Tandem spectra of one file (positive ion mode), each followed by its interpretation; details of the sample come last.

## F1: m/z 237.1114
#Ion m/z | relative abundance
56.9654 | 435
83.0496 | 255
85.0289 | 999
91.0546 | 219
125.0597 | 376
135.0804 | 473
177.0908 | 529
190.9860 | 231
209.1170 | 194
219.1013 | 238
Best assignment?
Ion formula C13H17O4+; adduct and structure open. Observed at 8.2 min.

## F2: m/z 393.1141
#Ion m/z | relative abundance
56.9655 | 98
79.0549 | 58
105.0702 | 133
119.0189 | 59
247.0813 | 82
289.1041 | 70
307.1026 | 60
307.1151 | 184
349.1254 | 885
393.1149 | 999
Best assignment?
Ion C17H22NaO9+, likely [M+Na]+ of C17H22O9; structure open. Observed at 8.3 min.
Ranked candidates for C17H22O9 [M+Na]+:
  O=C(O)CC(=O)OCC1OC(OCCc2ccccc2)C(O)C(O)C1O (in silico): 21%
  not listed: 79%

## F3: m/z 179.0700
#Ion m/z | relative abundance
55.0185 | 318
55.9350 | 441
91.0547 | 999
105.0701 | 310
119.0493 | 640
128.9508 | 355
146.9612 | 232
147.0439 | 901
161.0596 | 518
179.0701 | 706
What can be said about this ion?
Tentative: Coniferyl aldehyde (C10H10O3, [M+H]+), COc1cc(C=CC=O)ccc1O, or a close isomer. Observed at 8.4 min.

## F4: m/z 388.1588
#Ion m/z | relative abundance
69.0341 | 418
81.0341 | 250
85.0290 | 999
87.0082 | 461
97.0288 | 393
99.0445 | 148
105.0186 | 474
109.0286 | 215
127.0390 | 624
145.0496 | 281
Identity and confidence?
Assigned ions: 127.0390 C6H7O3+, 105.0186 C3H5O4+, 97.0288 C5H5O2+, 87.0082 C3H3O3+, 85.0290 C4H5O2+, 69.0341 C4H5O+. Ion C17H26NO9+, likely [M+NH4]+ of C17H22O9; structure open. Likely class: Organooxygen compounds. Observed at 8.3 min.
Ranked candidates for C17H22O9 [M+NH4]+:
  O=C(O)CC(=O)OCC1OC(OCCc2ccccc2)C(O)C(O)C1O (in silico): 15%
  not listed: 85%

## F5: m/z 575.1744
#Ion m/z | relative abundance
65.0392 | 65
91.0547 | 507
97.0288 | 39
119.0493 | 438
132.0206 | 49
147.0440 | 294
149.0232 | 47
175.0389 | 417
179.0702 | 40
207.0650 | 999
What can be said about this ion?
Assigned ions: 207.0650 C11H11O4+, 119.0493 C8H7O+, 91.0547 C7H7+. Ion formula C28H31O13+; adduct and structure open. Observed at 8.3 min.

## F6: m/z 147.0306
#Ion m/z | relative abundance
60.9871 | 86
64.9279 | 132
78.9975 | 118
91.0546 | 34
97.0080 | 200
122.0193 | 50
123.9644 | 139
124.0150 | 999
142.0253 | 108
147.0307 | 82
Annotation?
Unknown. Observed at 8.3 min.

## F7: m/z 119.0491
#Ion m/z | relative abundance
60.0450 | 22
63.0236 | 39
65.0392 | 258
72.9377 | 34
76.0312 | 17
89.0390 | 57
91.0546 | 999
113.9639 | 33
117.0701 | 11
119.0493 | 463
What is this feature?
Ion formula C8H7O+; adduct and structure open. Observed at 8.2 min.

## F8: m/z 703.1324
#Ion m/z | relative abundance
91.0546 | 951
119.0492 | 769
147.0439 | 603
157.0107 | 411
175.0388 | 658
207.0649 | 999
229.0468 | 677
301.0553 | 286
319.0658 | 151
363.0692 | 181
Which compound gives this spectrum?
Level 4: C26H29F3O19 | [M+H]+. Observed at 8.2 min.

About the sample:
Organism or sample type: Arabidopsis thaliana
Acquired on: Q Exactive
This injection: material: leaves; method: C18 reverse phase, positive ESI, Q Exactive; time: 6 h after wounding; treatment: wounding; extract: methanol-water (1:1); genotype: sulfotransferase 2a mutant; setting: far-red enriched light
Study: Athaliana WT mutant 0-6h positive mode
